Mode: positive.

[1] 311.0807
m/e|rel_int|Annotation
92.0495|279|C6H6N+ from *c1ccc(N)cc1
108.0447|470|C6H6NO+
127.0506|36|C5H7N2O2+
154.0616|74|C6H8N3O2+ from *Nc1cc(OC)nc(OC)n1
156.0768|652|C6H10N3O2+ from *Nc1cc(OC)nc(OC)n1
173.0587|69|
218.0229|49|C6H8N3O4S+ from *S(=O)(=O)Nc1cc(OC)nc(OC)n1
311.0809|1000|C12H15N4O4S+ precursor
Assignment: Level 2: Sulfadimethoxine | C12H14N4O4S | [M+H]+ | COc1cc(NS(=O)(=O)c2ccc(N)cc2)nc(OC)n1 Regioisomers cannot be ruled out by MS2. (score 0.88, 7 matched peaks). RT 365 s.

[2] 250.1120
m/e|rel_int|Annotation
134.0465|454|C5H4N5+
165.0236|151|C6H5N4S+
182.0499|1000|C6H8N5S+
250.1127|732|C11H16N5S+ precursor
Assignment: C11H16N5S+; most likely C11H15N5S as [M+H]+. No structure assigned. RT 431 s.
Possible structures for C11H15N5S [M+H]+ (probability): N-(3-methylbut-2-enyl)-2-methylsulfanyl-7H-purin-6-amine, CSc1nc(NCC=C(C)C)c2[nH]cnc2n1 34% | not listed 66%

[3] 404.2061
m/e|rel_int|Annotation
93.0695|113|C7H9+
105.0698|965|C8H9+
119.0495|1000|C8H7O+
121.0645|337|C8H9O+
124.9919|93|
147.0654|136|C6H11O4+
185.0121|61|
267.1228|101|C14H19O5+
286.0963|102|
387.1811|103|C22H27O6+
Assignment: C22H30NO6+; most likely C22H26O6 as [M+NH4]+. No structure assigned. RT 549 s.
Possible structures for C22H26O6 [M+NH4]+ (probability): Cc1ccc(C2OC3COC(c4ccc(C)cc4)OC3C(C(O)CO)O2)cc1 44% | Cc1ccc(C2OCC(C(O)C(O)C3COC(c4ccc(C)cc4)O3)O2)cc1 7% | Cc1ccc(C2OCC(C3OC(c4ccc(C)cc4)OC3C(O)CO)O2)cc1 4% | Cc1cccc(C2OC3COC(c4cccc(C)c4)OC3C(C(O)CO)O2)c1 3% | not listed 42%

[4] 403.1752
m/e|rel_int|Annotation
91.0544|67|C7H7+
105.0699|331|C8H9+
119.0492|1000|C8H7O+
121.0647|158|C8H9O+
129.0547|54|C6H9O3+
265.1072|101|C14H17O5+
283.1176|92|C14H19O6+
387.1806|56|
Assignment: C22H27O7+; most likely C22H26O7 as [M+H]+. No structure assigned. RT 550 s.
Possible structures for C22H26O7 [M+H]+ (probability): Cc1ccc(C2OC3COC(c4ccc(CO)cc4)OC3C(C(O)CO)O2)cc1 (in silico) 6% | Cc1ccc(C2OCC3OC(c4ccc(CO)cc4)OC(C(O)CO)C3O2)cc1 (in silico) 4% | Cc1ccc(C(=O)OCC(O)C(O)C(O)C2COC(c3ccc(C)cc3)O2)cc1 (in silico) 4% | not listed 86%

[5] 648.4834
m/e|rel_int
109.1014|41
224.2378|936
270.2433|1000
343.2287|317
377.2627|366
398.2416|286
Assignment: Unknown. RT 584 s.

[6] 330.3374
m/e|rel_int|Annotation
70.0652|40|
85.1013|8|C6H13+
88.0761|145|
102.0918|41|
106.0866|111|
312.3263|73|C20H42NO+
330.3369|1000|C20H44NO2+ precursor
Assignment: Composition C20H44NO2+; not identified further. RT 719 s.

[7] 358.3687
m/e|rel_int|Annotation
70.0653|42|
85.1012|10|C6H13+
88.0762|162|
106.0869|125|
314.3430|14|C20H44NO+
340.3577|91|C22H46NO+
358.3683|1000|C22H48NO2+ precursor
Assignment: Composition C22H48NO2+; not identified further. RT 803 s.

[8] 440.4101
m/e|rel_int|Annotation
81.0703|35|C6H9+
85.0650|100|C5H9O+
102.0916|302|C5H12NO+
123.1174|53|C9H15+
283.2639|630|C18H35O2+
340.3216|332|C21H42NO2+
440.4095|1000|C27H54NO3+ precursor
Assignment: C27H54NO3+; most likely C27H53NO3 as [M+H]+. No structure assigned. RT 810 s.
Possible structures for C27H53NO3 [M+H]+ (probability): CCCCCCCCCCCCCCCC(=O)OCCN1C(C)(C)CC(O)CC1(C)C (in silico) 20% | not listed 80%

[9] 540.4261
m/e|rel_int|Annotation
81.0699|129|C6H9+
84.0809|73|C5H10N+
95.0857|37|C7H11+
102.0915|473|C5H12NO+
123.1171|360|C9H15+
283.2635|796|C18H35O2+
284.2668|138|
340.3214|852|C21H42NO2+
366.3367|43|C23H44NO2+
540.4258|1000|C31H58NO6+ precursor
Assignment: C31H58NO6+; most likely C31H57NO6 as [M+H]+. No structure assigned. RT 830 s.
Possible structures for C31H57NO6 [M+H]+ (probability): CCCCCCCCCCCCCCCC(=O)OCCN1C(C)(C)CC(OC(=O)CCC(=O)O)CC1(C)C (in silico) 23% | not listed 77%

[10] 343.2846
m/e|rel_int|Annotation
81.0699|226|C6H9+
83.0858|189|C6H11+
95.0859|334|C7H11+
97.1014|155|C7H13+
109.1014|157|C8H13+
121.1015|276|C9H13+
135.1170|242|C10H15+
233.2270|486|C17H29+
251.2375|1000|C17H31O+
325.2740|545|C20H37O3+
Assignment: [M+H]+ of MG 17:1, C20H38O4. RT 854 s.

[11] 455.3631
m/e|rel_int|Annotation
130.0655|288|C9H8N+
144.0811|712|C10H10N+
146.0606|101|C9H8NO+
168.0811|635|C12H10N+
182.0968|173|C13H12N+
188.0721|122|C11H10NO2+
378.3168|219|C27H40N+
382.3473|439|C27H44N+
438.3369|1000|C29H44NO2+
455.3629|760|C29H47N2O2+ precursor
Assignment: C29H47N2O2+; most likely C29H46N2O2 as [M+H]+. No structure assigned. RT 866 s.
Possible structures for C29H46N2O2 [M+H]+ (probability): CCCCCCCCCCCCCCCCCC1NC(C(=O)O)Cc2c1[nH]c1ccccc21 (in silico) 20% | not listed 80%

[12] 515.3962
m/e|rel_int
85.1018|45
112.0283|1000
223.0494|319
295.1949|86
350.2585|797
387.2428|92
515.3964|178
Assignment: Not annotated. RT 871 s.

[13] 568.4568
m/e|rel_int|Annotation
81.0697|142|C6H9+
84.0806|80|C5H10N+
95.0857|40|C7H11+
102.0912|486|C5H12NO+
123.1168|452|C9H15+
311.2945|805|C20H39O2+
368.3521|954|C23H46NO2+
394.3680|52|C25H48NO2+
568.4560|1000|C33H62NO6+ precursor
Assignment: C33H62NO6+; most likely C33H61NO6 as [M+H]+. No structure assigned. RT 912 s.
Possible structures for C33H61NO6 [M+H]+ (probability): CCCCCCCCCCCCCCCCCC(=O)OCCN1C(C)(C)CC(OC(=O)CCC(=O)O)CC1(C)C (in silico) 22% | not listed 78%

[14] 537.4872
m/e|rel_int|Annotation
83.0854|128|C6H11+
95.0857|117|C7H11+
97.1012|152|C7H13+
121.1013|134|C9H13+
135.1174|143|C10H15+
139.1119|88|C9H15O+
149.1326|119|C11H17+
233.2267|257|C17H29+
251.2370|923|C17H31O+
269.2476|1000|C17H33O2+
Assignment: Composition C34H65O4+; not identified further. Class: Fatty Acyls. RT 935 s.

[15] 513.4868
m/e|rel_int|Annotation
71.0853|80|C5H11+
85.1012|126|C6H13+
95.0854|176|C7H11+
97.1013|55|C7H13+
109.1013|120|C8H13+
123.1167|61|C9H15+
137.1326|46|C10H17+
239.2372|1000|C16H31O+
257.2480|893|C16H33O2+
275.2582|139|C16H35O3+
Assignment: Composition C32H65O4+; not identified further. Class: Fatty Acyls. RT 955 s.

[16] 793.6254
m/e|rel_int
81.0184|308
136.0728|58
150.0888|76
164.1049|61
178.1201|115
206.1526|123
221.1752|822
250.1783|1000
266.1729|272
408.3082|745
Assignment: No annotation. RT 966 s.

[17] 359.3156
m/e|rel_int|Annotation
71.0854|144|C5H11+
81.0698|208|C6H9+
95.0854|443|C7H11+
97.1012|206|C7H13+
109.1012|255|C8H13+
111.1166|108|C8H15+
123.1166|152|C9H15+
267.2683|911|C18H35O+
285.2781|110|C18H37O2+
341.3050|1000|C21H41O3+
Assignment: Level 3: C21H42O4 | [M+H]+ | MG 18:0 or isomer. Branching and the place of the chain on the backbone are not determined. RT 979 s.

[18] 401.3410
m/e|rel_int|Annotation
81.0696|99|C6H9+
95.0854|139|C7H11+
107.0854|43|C8H11+
109.1011|63|C8H13+
135.1170|39|C10H15+
145.1016|37|C11H13+
157.1013|45|C12H13+
159.1169|54|C12H15+
175.1117|78|C12H15O+
401.3412|1000|C27H45O2+ precursor
Assignment: 7-Oxocholesterol, C27H44O2, [M+H]+, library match (level 2). SMILES CC(C)CCCC(C)C1CCC2C3C(=O)C=C4CC(O)CCC4(C)C3CCC12C The spectrum does not separate it from Calcidiol (C=C1CCC(O)CC1=CC=C1CCCC2(C)C1CCC2C(C)CCCC(C)(C)O). RT 1022 s.

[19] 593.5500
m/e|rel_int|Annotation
83.0855|118|C6H11+
95.0854|129|C7H11+
97.1012|132|C7H13+
109.1008|101|C8H13+
135.1171|137|C10H15+
139.1115|101|C9H15O+
149.1325|109|C11H17+
261.2575|183|C19H33+
279.2678|684|C19H35O+
297.2784|1000|C19H37O2+
Assignment: Composition C38H73O4+; not identified further. RT 1024 s.

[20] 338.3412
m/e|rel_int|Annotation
69.0695|57|
81.0696|51|C6H9+
83.0853|124|C6H11+
95.0855|73|C7H11+
97.1011|121|C7H13+
100.0758|52|C5H10NO+
114.0915|57|C6H12NO+
303.3049|84|C22H39+
321.3152|190|C22H41O+
338.3417|1000|C22H44NO+ precursor
Assignment: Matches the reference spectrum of FA 22:1 amide: C22H43NO, ion [M+H]+. RT 1070 s.

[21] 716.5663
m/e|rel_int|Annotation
252.2687|255|C17H34N+
264.2686|1000|C18H34N+
282.2794|121|C18H36NO+
536.5030|102|C34H66NO3+
698.5552|209|
Assignment: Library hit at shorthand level: HexCer 34:1;O3 | C40H77NO9 | [M+H]+. Only the total of carbons and double bonds is known. RT 1131 s.

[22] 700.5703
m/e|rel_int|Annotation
252.2686|142|C17H34N+
264.2686|1000|C18H34N+
282.2795|135|C18H36NO+
520.5079|109|C34H66NO2+
682.5613|142|C40H76NO7+
Assignment: hexosylceramide; HexCer 18:1;O2/16:0; C40H77NO8; [M+H]+. RT 1157 s.

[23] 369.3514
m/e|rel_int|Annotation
81.0698|217|C6H9+
95.0856|338|C7H11+
105.0702|185|C8H9+
109.1011|327|C8H13+
119.0856|187|C9H11+
133.1015|162|C10H13+
135.1169|239|C10H15+
147.1168|545|C11H15+
161.1326|365|C12H17+
369.3513|1000|C27H45+ precursor
Assignment: Composition C27H45+; not identified further. Class: Steroids and steroid derivatives. RT 1223 s.

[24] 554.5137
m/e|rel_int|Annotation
252.2687|229|C17H34N+
264.2687|1000|C18H34N+
265.2723|177|
282.2789|110|C18H36NO+
518.4926|84|C34H64NO2+
536.5032|277|C34H66NO3+
Assignment: C34H68NO4+; most likely C34H67NO4 as [M+H]+. No structure assigned. RT 1225 s.

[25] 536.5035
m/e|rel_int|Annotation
252.2684|203|C17H34N+
264.2685|1000|C18H34N+
282.2793|111|C18H36NO+
518.4925|122|C34H64NO2+
536.5030|282|C34H66NO3+ precursor
Assignment: ceramide; Cer 18:1;O2/16:1; C34H65NO3; [M+H]+. Double-bond positions are not determined. Co-elutes with scan 24, which gives this ion as a fragment: possibly formed in the source. RT 1226 s.

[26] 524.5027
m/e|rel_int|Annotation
82.0651|41|C5H8N+
250.2535|1000|C17H32N+
264.2689|344|C18H34N+
268.2631|96|C17H34NO+
506.4926|368|C33H64NO2+
Assignment: C33H66NO3+; most likely C33H65NO3 as [M+H]+. No structure assigned. Class: Sphingolipids. RT 1234 s.

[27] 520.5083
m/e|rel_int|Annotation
252.2691|93|C17H34N+
264.2688|1000|C18H34N+
282.2792|112|C18H36NO+
520.5080|286|C34H66NO2+ precursor
Assignment: Composition C34H66NO2+; not identified further. RT 1277 s.

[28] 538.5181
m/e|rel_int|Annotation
252.2686|106|C17H34N+
264.2687|1000|C18H34N+
265.2721|189|
282.2793|124|C18H36NO+
520.5079|292|C34H66NO2+
Assignment: Fragments are those of a ceramide. Mass fits Cer 18:1;O2/16:0, C34H67NO3, as [M+H]+. RT 1278 s.

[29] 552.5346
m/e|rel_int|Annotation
252.2686|98|C17H34N+
264.2688|1000|C18H34N+
278.2851|64|C19H36N+
282.2788|124|C18H36NO+
534.5235|298|C35H68NO2+
Assignment: Lipid: Cer 18:1;O2/17:0 (C35H69NO3, [M+H]+). RT 1335 s.

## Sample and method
Organism: Burkholderia cenocepacia
Instrument: impact II
Strain: K56-2
Treatment: vehicle (DMSO)
Time: 24 h
Extract: ethyl acetate liquid-liquid
Medium: SCFM2
Study: Burkholderia trimethoprim SCFM2vsLB
